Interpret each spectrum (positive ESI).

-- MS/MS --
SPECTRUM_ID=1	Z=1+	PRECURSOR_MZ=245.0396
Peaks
70.0660 0.084
98.0604 0.014
120.0811 0.155
132.0450 0.015
162.0365 0.016
171.0555 0.093 = C10H7N2O+ loss of C2H2OS
174.0383 0.013
176.0171 0.076 = C9H6NOS+ loss of C3H3NO
184.0636 0.082 = C11H8N2O+•
189.0484 0.055 = C10H9N2S+ loss of C2O2
190.0324 0.138 = C10H8NOS+ loss of C2HNO
199.0866 0.047
201.0486 0.105 = C11H9N2S+ loss of CO2
202.0322 0.120 = C11H8NOS+ loss of HNCO
203.0274 0.618 = C10H7N2OS+ loss of C2H2O
212.0584 0.166 = C12H8N2O2+•
217.0431 0.533 = C11H9N2OS+ loss of CO
227.0819 0.128
228.0107 0.045
245.0379 1.000 = precursor
Interpretation: Ion C12H9N2O2S+, likely [M+H]+ of C12H8N2O2S; structure open. Estimated probability 0.79. RT = 1598 s

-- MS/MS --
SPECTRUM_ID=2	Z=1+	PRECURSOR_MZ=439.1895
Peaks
85.0190 0.022
278.1160 0.026
280.0977 0.028
306.1129 0.154 = C19H16NO3+
324.1231 0.138 = C19H18NO4+
331.1427 0.029
347.1374 0.032
357.1592 0.034
375.1697 0.190 = C23H23N2O3+ loss of CH2O2 + H2O
385.1544 0.048 = C24H21N2O3+ loss of 3 H2O
393.1812 0.444 = C23H25N2O4+ loss of CH2O2
403.1656 0.462 = C24H23N2O4+ loss of 2 H2O
409.7487 0.026
421.1762 1.000 = C24H25N2O5+ loss of H2O
439.1866 0.500 = precursor
Interpretation: Ion formula probably C24H27N2O6+. Estimated probability 0.57. RT = 1598 s

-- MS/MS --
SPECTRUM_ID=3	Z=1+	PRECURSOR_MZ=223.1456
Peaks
82.0658 0.059 = C5H8N+
128.0704 0.021
153.0545 0.034
167.1543 0.176 = C10H19N2+ loss of C2O2
195.1493 1.000 = C11H19N2O+ loss of CO
223.1442 0.398 = precursor
Interpretation: The ion is C12H19N2O2+. Estimated probability 1.00. RT = 1599 s

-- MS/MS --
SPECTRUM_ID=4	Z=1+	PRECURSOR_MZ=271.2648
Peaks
55.0553 0.109 = C4H7+
57.0709 0.523 = C4H9+
67.0553 0.049 = C5H7+
69.0709 0.217 = C5H9+
71.0500 0.048 = C4H7O+
71.0865 0.309 = C5H11+
73.0656 0.048 = C4H9O+
81.0709 0.090 = C6H9+
83.0499 0.049 = C5H7O+
83.0864 0.213 = C6H11+
85.1020 0.142 = C6H13+
89.0605 0.062
95.0861 0.170 = C7H11+
97.1018 0.147 = C7H13+
103.0759 0.385 = C5H11O2+
109.1020 0.117 = C8H13+
111.0811 0.052 = C7H11O+
111.1173 0.046 = C8H15+
112.0762 0.273
117.0915 0.199 = C6H13O2+
121.1014 0.074 = C9H13+
131.1069 0.069 = C7H15O2+
135.1169 0.075 = C10H15+
137.0966 0.090
139.1116 0.049 = C9H15O+
140.0708 0.193
235.1329 0.082
271.2632 1.000 = precursor
Interpretation: Ion C17H35O2+, likely [M+H]+ of C17H34O2; structure open. Likely class: Fatty Acyls. Estimated probability 0.97. RT = 1599 s.
Candidates for C17H34O2 [M+H]+, with the chance of each: 0.37 Methyl hexadecanoate, CCCCCCCCCCCCCCCC(=O)OC; 0.63 something else

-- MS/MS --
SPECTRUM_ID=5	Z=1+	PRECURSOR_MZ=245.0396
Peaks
70.0661 0.088
98.0608 0.017
120.0810 0.119
132.0446 0.019
162.0370 0.013
171.0553 0.112 = C10H7N2O+ loss of C2H2OS
176.0168 0.067 = C9H6NOS+ loss of C3H3NO
184.0632 0.100 = C11H8N2O+•
189.0480 0.050 = C10H9N2S+ loss of C2O2
190.0322 0.123 = C10H8NOS+ loss of C2HNO
200.0169 0.013
201.0485 0.086 = C11H9N2S+ loss of CO2
202.0321 0.113 = C11H8NOS+ loss of HNCO
203.0275 0.646 = C10H7N2OS+ loss of C2H2O
212.0582 0.209 = C12H8N2O2+•
217.0431 0.550 = C11H9N2OS+ loss of CO
227.0812 0.105
228.0112 0.043
245.0379 1.000 = precursor
Interpretation: Ion C12H9N2O2S+, likely [M+H]+ of C12H8N2O2S; structure open. Estimated probability 0.79. RT = 1600 s

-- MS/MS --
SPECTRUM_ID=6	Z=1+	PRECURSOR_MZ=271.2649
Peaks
55.0553 0.082 = C4H7+
57.0710 0.495 = C4H9+
69.0708 0.225 = C5H9+
71.0499 0.051 = C4H7O+
71.0864 0.293 = C5H11+
81.0707 0.099 = C6H9+
83.0498 0.061 = C5H7O+
83.0863 0.166 = C6H11+
85.1020 0.146 = C6H13+
89.0604 0.049
95.0861 0.133 = C7H11+
97.0654 0.057 = C6H9O+
97.1016 0.116 = C7H13+
103.0759 0.364 = C5H11O2+
107.0858 0.048 = C8H11+
109.1017 0.099 = C8H13+
111.1173 0.055 = C8H15+
112.0762 0.304
117.0914 0.179 = C6H13O2+
121.1016 0.056 = C9H13+
125.0964 0.048 = C8H13O+
127.0390 0.047
131.1070 0.082 = C7H15O2+
135.1169 0.064 = C10H15+
137.0959 0.075
140.0709 0.157
235.1317 0.081
271.2631 1.000 = precursor
Interpretation: Ion C17H35O2+, likely [M+H]+ of C17H34O2; structure open. Estimated probability 0.97. RT = 1601 s.
Candidates for C17H34O2 [M+H]+, with the chance of each: 0.37 Methyl hexadecanoate, CCCCCCCCCCCCCCCC(=O)OC; 0.63 something else

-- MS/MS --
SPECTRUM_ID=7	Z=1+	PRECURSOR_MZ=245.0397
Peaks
70.0661 0.083
120.0811 0.085
132.0442 0.017
162.0371 0.014
171.0555 0.124 = C10H7N2O+ loss of C2H2OS
176.0164 0.062 = C9H6NOS+ loss of C3H3NO
184.0633 0.109 = C11H8N2O+•
189.0490 0.059 = C10H9N2S+ loss of C2O2
190.0325 0.110 = C10H8NOS+ loss of C2HNO
199.0871 0.030
201.0486 0.094 = C11H9N2S+ loss of CO2
202.0321 0.127 = C11H8NOS+ loss of HNCO
203.0275 0.658 = C10H7N2OS+ loss of C2H2O
212.0581 0.219 = C12H8N2O2+•
217.0431 0.498 = C11H9N2OS+ loss of CO
227.0813 0.059
228.0114 0.036
245.0380 1.000 = precursor
Interpretation: Ion C12H9N2O2S+, likely [M+H]+ of C12H8N2O2S; structure open. Estimated probability 0.79. RT = 1601 s

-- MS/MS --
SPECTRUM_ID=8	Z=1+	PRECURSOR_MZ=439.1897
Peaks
106.0705 0.020
183.1019 0.034
280.0968 0.023
306.1117 0.165 = C19H16NO3+
323.1042 0.023
324.1237 0.093 = C19H18NO4+
347.1379 0.037
359.1372 0.027
375.1703 0.183 = C23H23N2O3+ loss of CH2O2 + H2O
385.1516 0.027
393.1345 0.032
393.1812 0.481 = C23H25N2O4+ loss of CH2O2
403.1652 0.462 = C24H23N2O4+ loss of 2 H2O
421.1762 1.000 = C24H25N2O5+ loss of H2O
439.1864 0.497 = precursor
Interpretation: Ion formula probably C24H27N2O6+. Estimated probability 0.57. RT = 1601 s

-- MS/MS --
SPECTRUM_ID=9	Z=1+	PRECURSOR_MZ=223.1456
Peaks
82.0659 0.057 = C5H8N+
128.0702 0.025
149.0228 0.021
153.0545 0.020
167.1544 0.174 = C10H19N2+ loss of C2O2
195.1493 1.000 = C11H19N2O+ loss of CO
223.1443 0.435 = precursor
Interpretation: The ion is C12H19N2O2+. Likely class: Carboxylic acids and derivatives. Estimated probability 1.00. RT = 1601 s

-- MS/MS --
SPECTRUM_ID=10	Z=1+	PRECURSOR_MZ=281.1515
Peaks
67.9805 0.028
105.8665 0.035
120.0630 0.026
134.0966 1.000 = C9H12N+
148.1120 0.978 = C10H14N+
175.1232 0.234 = C11H15N2+
176.1071 0.517 = C11H14NO+
188.0805 0.026
193.1338 0.050 = C11H17N2O+ loss of C3H4O3
197.1276 0.279
211.1442 0.482 = C11H19N2O2+ loss of C3H2O2
217.1337 0.045 = C13H17N2O+ loss of CH2O2 + H2O
221.1290 0.048 = C12H17N2O2+ loss of C2H4O2
235.1445 0.041 = C13H19N2O2+ loss of CH2O2
239.1388 0.525 = C12H19N2O3+ loss of C2H2O
242.2902 0.029
253.1548 0.877 = C13H21N2O3+ loss of CO
Interpretation: Ion C14H21N2O4+, likely [M+H]+ of C14H20N2O4; structure open. Likely class: Carboxylic acids and derivatives. Estimated probability 0.71. RT = 1602 s.
Candidates for C14H20N2O4 [M+H]+, with the chance of each: 0.14 CC(=O)NC(CCCCn1c(C)ccc1C=O)C(=O)O (in silico); 0.09 CC(=O)NC1C=CC(CCC(NC(C)=O)C(=O)O)C=C1; 0.04 CC(=O)NC(CCCCn1cccc1C(C)=O)C(=O)O (in silico); 0.73 something else

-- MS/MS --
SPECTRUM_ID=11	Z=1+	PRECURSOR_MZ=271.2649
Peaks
55.0553 0.121 = C4H7+
57.0710 0.425 = C4H9+
59.0501 0.053 = C3H7O+
69.0708 0.217 = C5H9+
71.0865 0.265 = C5H11+
73.0656 0.043 = C4H9O+
81.0707 0.080 = C6H9+
83.0498 0.051 = C5H7O+
83.0864 0.191 = C6H11+
85.1019 0.141 = C6H13+
89.0603 0.048
95.0862 0.126 = C7H11+
97.0652 0.061 = C6H9O+
97.1018 0.155 = C7H13+
103.0759 0.357 = C5H11O2+
109.1018 0.093 = C8H13+
112.0761 0.298
117.0914 0.203 = C6H13O2+
121.1016 0.055 = C9H13+
125.0963 0.051 = C8H13O+
131.1069 0.065 = C7H15O2+
135.1167 0.041 = C10H15+
137.0963 0.069
140.0707 0.209
149.1328 0.043 = C11H17+
235.1329 0.069
253.0971 0.043
271.2631 1.000 = precursor
Interpretation: Ion C17H35O2+, likely [M+H]+ of C17H34O2; structure open. Estimated probability 0.96. RT = 1602 s.
Candidates for C17H34O2 [M+H]+, with the chance of each: 0.37 Methyl hexadecanoate, CCCCCCCCCCCCCCCC(=O)OC; 0.63 something else

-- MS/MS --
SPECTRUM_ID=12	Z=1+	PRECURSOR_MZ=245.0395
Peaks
70.0661 0.064
120.0811 0.089
132.0448 0.013
162.0372 0.015
171.0551 0.088 = C10H7N2O+ loss of C2H2OS
176.0164 0.078 = C9H6NOS+ loss of C3H3NO
184.0632 0.096 = C11H8N2O+•
189.0484 0.052 = C10H9N2S+ loss of C2O2
190.0322 0.116 = C10H8NOS+ loss of C2HNO
201.0483 0.106 = C11H9N2S+ loss of CO2
202.0324 0.134 = C11H8NOS+ loss of HNCO
203.0275 0.640 = C10H7N2OS+ loss of C2H2O
212.0580 0.199 = C12H8N2O2+•
217.0432 0.507 = C11H9N2OS+ loss of CO
227.0821 0.034
228.0108 0.023
245.0380 1.000 = precursor
Interpretation: Ion C12H9N2O2S+, likely [M+H]+ of C12H8N2O2S; structure open. Estimated probability 0.79. RT = 1602 s

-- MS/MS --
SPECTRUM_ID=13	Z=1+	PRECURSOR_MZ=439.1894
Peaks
84.0009 0.020
109.9013 0.021
183.1020 0.074 = C10H15O3+
278.1183 0.037
306.1127 0.211 = C19H16NO3+
324.1231 0.174 = C19H18NO4+
347.1402 0.040
359.1394 0.088 = C22H19N2O3+ loss of C2H8O3
365.1503 0.024
375.1706 0.226 = C23H23N2O3+ loss of CH2O2 + H2O
393.1805 0.613 = C23H25N2O4+ loss of CH2O2
397.1392 0.026
403.1659 0.580 = C24H23N2O4+ loss of 2 H2O
421.1762 1.000 = C24H25N2O5+ loss of H2O
439.1872 0.481 = precursor
Interpretation: Ion formula probably C24H27N2O6+. Estimated probability 0.57. RT = 1603 s

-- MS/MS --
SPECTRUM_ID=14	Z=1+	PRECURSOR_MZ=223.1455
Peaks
82.0658 0.047 = C5H8N+
128.0708 0.028
167.1544 0.155 = C10H19N2+ loss of C2O2
177.1026 0.023
195.1493 1.000 = C11H19N2O+ loss of CO
223.1443 0.450 = precursor
Interpretation: The ion is C12H19N2O2+. Estimated probability 1.00. RT = 1603 s

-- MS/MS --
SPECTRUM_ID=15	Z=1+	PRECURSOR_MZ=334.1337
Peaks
76.0226 0.071 = C2H6NS+
85.0658 0.046 = C5H9O+
111.0446 0.115 = C6H7O2+
118.0326 0.113 = C4H8NOS+
122.0274 1.000 = C3H8NO2S+
125.0970 0.076 = C8H13O+
146.0270 0.089 = C5H8NO2S+
153.0912 0.710 = C9H13O2+
164.0378 0.437 = C5H10NO3S+
171.1016 0.182 = C9H15O3+
Interpretation: Ion C14H24NO6S+, likely [M+H]+ of C14H23NO6S; structure open. Estimated probability 0.97. RT = 1603 s

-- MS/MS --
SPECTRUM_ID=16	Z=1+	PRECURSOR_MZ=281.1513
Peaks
63.0179 0.027
134.0967 0.675 = C9H12N+
148.1123 0.962 = C10H14N+
175.1233 0.206 = C11H15N2+
176.1071 0.522 = C11H14NO+
193.1346 0.050 = C11H17N2O+ loss of C3H4O3
197.1299 0.036
211.1445 0.406 = C11H19N2O2+ loss of C3H2O2
221.1299 0.030
235.1456 0.059 = C13H19N2O2+ loss of CH2O2
239.1387 0.372 = C12H19N2O3+ loss of C2H2O
253.1546 1.000 = C13H21N2O3+ loss of CO
Interpretation: Ion C14H21N2O4+, likely [M+H]+ of C14H20N2O4; structure open. Likely class: Carboxylic acids and derivatives. Estimated probability 0.71. RT = 1603 s.
Candidates for C14H20N2O4 [M+H]+, with the chance of each: 0.14 CC(=O)NC(CCCCn1c(C)ccc1C=O)C(=O)O (in silico); 0.09 CC(=O)NC1C=CC(CCC(NC(C)=O)C(=O)O)C=C1; 0.04 CC(=O)NC(CCCCn1cccc1C(C)=O)C(=O)O (in silico); 0.73 something else

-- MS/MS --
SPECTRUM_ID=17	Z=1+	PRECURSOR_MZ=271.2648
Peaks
55.0553 0.104 = C4H7+
57.0710 0.510 = C4H9+
59.0501 0.053 = C3H7O+
69.0708 0.200 = C5H9+
71.0501 0.027 = C4H7O+
71.0865 0.284 = C5H11+
73.0657 0.056 = C4H9O+
81.0707 0.099 = C6H9+
83.0864 0.176 = C6H11+
85.1020 0.147 = C6H13+
89.0603 0.073
95.0861 0.157 = C7H11+
97.0654 0.078 = C6H9O+
97.1018 0.151 = C7H13+
103.0760 0.370 = C5H11O2+
109.1017 0.109 = C8H13+
111.0808 0.056 = C7H11O+
112.0762 0.285
117.0915 0.206 = C6H13O2+
121.1013 0.049 = C9H13+
131.1067 0.076 = C7H15O2+
137.0961 0.056
140.0708 0.204
149.1326 0.046 = C11H17+
153.0545 0.043
235.1333 0.079
253.0978 0.045
271.2632 1.000 = precursor
Interpretation: Ion C17H35O2+, likely [M+H]+ of C17H34O2; structure open. Estimated probability 0.96. RT = 1604 s.
Candidates for C17H34O2 [M+H]+, with the chance of each: 0.37 Methyl hexadecanoate, CCCCCCCCCCCCCCCC(=O)OC; 0.63 something else

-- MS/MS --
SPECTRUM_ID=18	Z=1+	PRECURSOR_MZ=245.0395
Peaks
70.0661 0.070
120.0812 0.088
132.0450 0.016
162.0374 0.025 = C9H8NS+ loss of C3HNO2
171.0556 0.119 = C10H7N2O+ loss of C2H2OS
176.0167 0.076 = C9H6NOS+ loss of C3H3NO
184.0635 0.103 = C11H8N2O+•
189.0477 0.051 = C10H9N2S+ loss of C2O2
190.0322 0.110 = C10H8NOS+ loss of C2HNO
201.0482 0.088 = C11H9N2S+ loss of CO2
202.0321 0.116 = C11H8NOS+ loss of HNCO
203.0274 0.604 = C10H7N2OS+ loss of C2H2O
212.0579 0.187 = C12H8N2O2+•
217.0432 0.490 = C11H9N2OS+ loss of CO
227.0823 0.013
228.0119 0.049
245.0380 1.000 = precursor
Interpretation: Ion C12H9N2O2S+, likely [M+H]+ of C12H8N2O2S; structure open. Estimated probability 0.79. RT = 1604 s

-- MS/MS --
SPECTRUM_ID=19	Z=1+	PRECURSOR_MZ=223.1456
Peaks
82.0657 0.057 = C5H8N+
167.1545 0.174 = C10H19N2+ loss of C2O2
177.1023 0.039
195.1493 1.000 = C11H19N2O+ loss of CO
223.1442 0.448 = precursor
Interpretation: The ion is C12H19N2O2+. Estimated probability 0.90. RT = 1604 s

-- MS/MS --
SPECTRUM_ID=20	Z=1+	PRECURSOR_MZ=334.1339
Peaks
76.0226 0.077 = C2H6NS+
85.0656 0.026
111.0445 0.097 = C6H7O2+
118.0328 0.102 = C4H8NOS+
122.0274 1.000 = C3H8NO2S+
125.0967 0.051 = C8H13O+
130.0501 0.020
146.0272 0.082 = C5H8NO2S+
153.0912 0.754 = C9H13O2+
164.0376 0.452 = C5H10NO3S+
171.1017 0.191 = C9H15O3+
Interpretation: Ion C14H24NO6S+, likely [M+H]+ of C14H23NO6S; structure open. Likely class: Carboxylic acids and derivatives. Estimated probability 0.97. RT = 1605 s

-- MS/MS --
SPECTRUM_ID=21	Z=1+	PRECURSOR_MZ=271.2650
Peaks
55.0553 0.115 = C4H7+
57.0710 0.523 = C4H9+
59.0501 0.046 = C3H7O+
67.0552 0.052 = C5H7+
69.0708 0.193 = C5H9+
71.0865 0.303 = C5H11+
73.0656 0.055 = C4H9O+
81.0709 0.096 = C6H9+
83.0863 0.171 = C6H11+
85.1020 0.138 = C6H13+
89.0603 0.058
95.0861 0.144 = C7H11+
97.0654 0.066 = C6H9O+
97.1017 0.125 = C7H13+
103.0760 0.329 = C5H11O2+
107.0862 0.054 = C8H11+
109.1019 0.110 = C8H13+
111.0809 0.052 = C7H11O+
112.0761 0.240
117.0914 0.228 = C6H13O2+
121.1016 0.052 = C9H13+
125.0962 0.047 = C8H13O+
131.1069 0.066 = C7H15O2+
135.1168 0.069 = C10H15+
137.0963 0.090
140.0706 0.113
235.1331 0.092
271.2632 1.000 = precursor
Interpretation: Ion C17H35O2+, likely [M+H]+ of C17H34O2; structure open. Estimated probability 0.97. RT = 1605 s.
Candidates for C17H34O2 [M+H]+, with the chance of each: 0.38 Methyl hexadecanoate, CCCCCCCCCCCCCCCC(=O)OC; 0.62 something else

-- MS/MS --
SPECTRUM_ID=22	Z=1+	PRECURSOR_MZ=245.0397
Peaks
70.0661 0.089
120.0809 0.096
162.0374 0.013
171.0555 0.117 = C10H7N2O+ loss of C2H2OS
176.0167 0.077 = C9H6NOS+ loss of C3H3NO
184.0635 0.086 = C11H8N2O+•
189.0478 0.056 = C10H9N2S+ loss of C2O2
190.0321 0.111 = C10H8NOS+ loss of C2HNO
201.0486 0.088 = C11H9N2S+ loss of CO2
202.0323 0.131 = C11H8NOS+ loss of HNCO
203.0274 0.670 = C10H7N2OS+ loss of C2H2O
212.0580 0.183 = C12H8N2O2+•
217.0431 0.537 = C11H9N2OS+ loss of CO
228.0114 0.038
245.0379 1.000 = precursor
Interpretation: Ion C12H9N2O2S+, likely [M+H]+ of C12H8N2O2S; structure open. Estimated probability 0.72. RT = 1605 s

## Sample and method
Organism or sample type: Streptomyces coelicolor
MS platform: Diones UltiMate 3000
Preparation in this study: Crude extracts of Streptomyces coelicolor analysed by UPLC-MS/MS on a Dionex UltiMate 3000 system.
Data set: Streptomyces data August 2019
